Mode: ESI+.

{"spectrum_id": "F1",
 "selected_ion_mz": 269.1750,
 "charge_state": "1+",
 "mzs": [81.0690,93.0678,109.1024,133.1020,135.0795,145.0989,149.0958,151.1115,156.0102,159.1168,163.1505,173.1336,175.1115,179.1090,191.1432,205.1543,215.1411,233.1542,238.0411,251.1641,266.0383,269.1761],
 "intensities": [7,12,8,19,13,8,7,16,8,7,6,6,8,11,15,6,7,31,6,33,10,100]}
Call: Composition C15H25O4+; not identified further. (p = 0.98). tR 2.2 min.
Assigned peaks: m/z 269.1761 C15H25O4+ (precursor); m/z 251.1641 C15H23O3+ loss of H2O; m/z 233.1542 C15H21O2+ loss of 2 H2O; m/z 191.1432 C13H19O+ loss of C2H6O3; m/z 175.1115 C12H15O+ loss of C3H10O3; m/z 173.1336 C13H17+ loss of C2H8O4; m/z 159.1168 C12H15+ loss of C3H10O4; m/z 151.1115 C10H15O+ loss of C5H10O3; m/z 149.0958 C10H13O+ loss of C5H12O3; m/z 135.0795 C9H11O+ loss of C6H14O3; m/z 133.1020 C10H13+ loss of C5H12O4; m/z 109.1024 C8H13+ loss of C7H12O4; m/z 81.0690 C6H9+ loss of C9H16O4

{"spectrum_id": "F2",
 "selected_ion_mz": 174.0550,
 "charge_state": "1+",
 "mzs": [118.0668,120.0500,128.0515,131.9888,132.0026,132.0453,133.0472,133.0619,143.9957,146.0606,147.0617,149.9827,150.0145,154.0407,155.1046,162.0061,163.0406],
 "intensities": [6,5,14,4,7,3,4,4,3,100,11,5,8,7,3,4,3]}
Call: C10H8NO2+; most likely C10H7NO2 as [M+H]+. No structure assigned. (p = 0.94). tR 2.2 min.
Assigned peaks: m/z 146.0606 C9H8NO+ loss of CO
Structure candidates for C10H7NO2 [M+H]+, most likely first: 2-quinolinecarboxylic acid, O=C(O)c1ccc2ccccc2n1 (46%); something else (54%)

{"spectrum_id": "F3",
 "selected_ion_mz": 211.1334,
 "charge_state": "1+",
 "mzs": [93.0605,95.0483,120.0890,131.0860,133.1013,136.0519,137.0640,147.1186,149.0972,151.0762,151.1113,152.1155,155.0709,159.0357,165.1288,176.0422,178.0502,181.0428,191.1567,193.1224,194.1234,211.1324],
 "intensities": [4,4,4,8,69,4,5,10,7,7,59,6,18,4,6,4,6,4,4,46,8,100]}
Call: Level 3: C12H18O3 | [M+H]+ | Jasmonic acid or isomer | CCC=CCC1C(=O)CCC1CC(=O)O. tR 2.3 min.
Assigned peaks: m/z 211.1324 C12H19O3+ (precursor); m/z 193.1224 C12H17O2+ loss of H2O; m/z 165.1288 C11H17O+ loss of CH2O2; m/z 155.0709 C8H11O3+ loss of C4H8; m/z 151.1113 C10H15O+ loss of C2H4O2; m/z 151.0762 C9H11O2+ loss of C3H8O; m/z 149.0972 C10H13O+ loss of C2H6O2; m/z 133.1013 C10H13+ loss of C2H6O3; m/z 131.0860 C10H11+ loss of C2H8O3; m/z 95.0483 C6H7O+ loss of C6H12O2

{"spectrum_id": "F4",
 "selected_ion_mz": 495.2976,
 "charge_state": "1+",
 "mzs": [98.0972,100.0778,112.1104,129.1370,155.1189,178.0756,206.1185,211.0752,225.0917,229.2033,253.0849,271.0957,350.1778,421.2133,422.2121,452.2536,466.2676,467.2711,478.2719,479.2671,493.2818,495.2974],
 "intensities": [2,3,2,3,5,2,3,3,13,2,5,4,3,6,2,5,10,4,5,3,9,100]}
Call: C28H39N4O4+; most likely C28H38N4O4 as [M+H]+. No structure assigned. Likely class: Macrolactams. (p = 0.95). tR 2.3 min.
Assigned peaks: m/z 495.2974 C28H39N4O4+ (precursor); m/z 479.2671 C27H35N4O4+ loss of CH4; m/z 478.2719 C28H36N3O4+ loss of NH3; m/z 466.2676 C27H36N3O4+ loss of CH3N; m/z 452.2536 C26H34N3O4+ loss of C2H5N; m/z 421.2133 C25H29N2O4+ loss of C3H10N2; m/z 271.0957 C16H15O4+; m/z 229.2033 C11H25N4O+; m/z 225.0917 C15H13O2+; m/z 211.0752 C14H11O2+; m/z 206.1185 C12H16NO2+; m/z 155.1189 C8H15N2O+; m/z 98.0972 C6H12N+
Structure candidates for C28H38N4O4 [M+H]+, most likely first: O=C1CC(c2ccc(O)cc2)NCCCNCCCCN(C(=O)C=Cc2ccc(O)cc2)CCCN1 (9%); O=C1CC2NCCCNCCCCN(CCCN1)C(=O)CCc1ccc(O)c(c1)Oc1ccc2cc1 (in silico) (9%); something else (82%)

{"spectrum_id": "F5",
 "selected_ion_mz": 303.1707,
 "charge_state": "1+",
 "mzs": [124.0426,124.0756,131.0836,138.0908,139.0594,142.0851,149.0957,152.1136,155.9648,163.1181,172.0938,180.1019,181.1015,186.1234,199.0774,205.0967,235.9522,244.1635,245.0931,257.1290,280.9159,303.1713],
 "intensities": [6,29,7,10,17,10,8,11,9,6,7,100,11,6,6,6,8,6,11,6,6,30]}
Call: C17H23N2O3+; most likely C17H22N2O3 as [M+H]+. No structure assigned. (p = 0.93). tR 3.0 min.
Assigned peaks: m/z 303.1713 C17H23N2O3+ (precursor); m/z 257.1290 C15H17N2O2+ loss of C2H6O; m/z 245.0931 C13H13N2O3+ loss of C4H10; m/z 205.0967 C11H13N2O2+ loss of C6H10O; m/z 181.1015 C14H13+ loss of C3H10N2O3; m/z 180.1019 C10H14NO2+ loss of C7H9NO; m/z 149.0957 C10H13O+ loss of C7H10N2O2; m/z 142.0851 C7H12NO2+ loss of C10H11NO; m/z 138.0908 C8H12NO+ loss of C9H11NO2; m/z 124.0756 C7H10NO+ loss of C10H13NO2

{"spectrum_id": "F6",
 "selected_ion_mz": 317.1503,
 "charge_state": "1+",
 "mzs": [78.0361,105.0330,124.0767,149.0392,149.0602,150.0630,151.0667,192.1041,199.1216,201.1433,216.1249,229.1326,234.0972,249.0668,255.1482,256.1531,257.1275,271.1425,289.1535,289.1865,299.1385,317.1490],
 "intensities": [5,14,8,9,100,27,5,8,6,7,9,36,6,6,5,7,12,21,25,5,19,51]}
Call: C17H21N2O4+; most likely C17H20N2O4 as [M+H]+. No structure assigned. (p = 0.74). tR 3.9 min.
Assigned peaks: m/z 317.1490 C17H21N2O4+ (precursor); m/z 299.1385 C17H19N2O3+ loss of H2O; m/z 289.1535 C16H21N2O3+ loss of CO; m/z 271.1425 C16H19N2O2+ loss of CH2O2; m/z 257.1275 C15H17N2O2+ loss of C2H4O2; m/z 255.1482 C16H19N2O+ loss of CH2O3; m/z 229.1326 C14H17N2O+ loss of C3H4O3; m/z 199.1216 C13H15N2+ loss of C4H6O4; m/z 149.0602 C9H9O2+ loss of C8H12N2O2; m/z 124.0767 C7H10NO+ loss of C10H11NO3; m/z 105.0330 C7H5O+

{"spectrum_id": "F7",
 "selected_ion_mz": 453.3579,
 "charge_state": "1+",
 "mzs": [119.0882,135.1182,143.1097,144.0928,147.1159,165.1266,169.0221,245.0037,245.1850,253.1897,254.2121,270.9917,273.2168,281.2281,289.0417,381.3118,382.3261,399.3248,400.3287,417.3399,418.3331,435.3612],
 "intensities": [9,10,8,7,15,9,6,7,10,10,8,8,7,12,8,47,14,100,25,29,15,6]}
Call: Composition C27H49O5+; not identified further. Likely class: Steroids and steroid derivatives. (p = 0.97). tR 4.5 min.
Assigned peaks: m/z 417.3399 C27H45O3+ loss of 2 H2O; m/z 399.3248 C27H43O2+ loss of 3 H2O; m/z 165.1266 C11H17O+; m/z 147.1159 C11H15+

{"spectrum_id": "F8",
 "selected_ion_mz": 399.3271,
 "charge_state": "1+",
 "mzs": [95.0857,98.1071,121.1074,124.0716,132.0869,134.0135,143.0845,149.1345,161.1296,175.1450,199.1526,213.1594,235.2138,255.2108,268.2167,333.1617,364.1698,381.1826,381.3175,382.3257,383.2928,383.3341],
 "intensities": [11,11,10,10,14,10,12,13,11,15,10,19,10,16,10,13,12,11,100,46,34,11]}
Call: Composition C27H43O2+; not identified further. Likely class: Steroids and steroid derivatives. (p = 0.97). tR 4.7 min.
Assigned peaks: m/z 383.2928 C26H39O2+ loss of CH4; m/z 381.3175 C27H41O+ loss of H2O; m/z 255.2108 C19H27+ loss of C8H16O2; m/z 143.0845 C11H11+; m/z 95.0857 C7H11+
Structure candidates for C27H44O3 [M+H-H2O]+, most likely first: Calcitriol, C=C1C(=CC=C2CCCC3(C)C2CCC3C(C)CCCC(C)(C)O)CC(O)CC1O (25%); Secalciferol, C=C1CCC(O)CC1=CC=C1CCCC2(C)C1CCC2C(C)CCC(O)C(C)(C)O (18%); epoxy-7alpha-hydroxycholesterol, CC(CCC1OC1(C)C)C1CCC2C3C(O)C=C4CC(O)CCC4(C)C3CCC12C (14%); Tacalcitol, C=C1C(=CC=C2CCCC3(C)C2CCC3C(C)CCC(O)C(C)C)CC(O)CC1O (8%); something else (35%)

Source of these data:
Organism: Homo sapiens
MS platform: impact
Sample metadata: method: C18 reverse phase, ESI positive, Maxis Impact HD; extract: ethanol-water (9:1); clinical group: healthy; material: feces; time: day 24
Data set: Malawi Legume Study
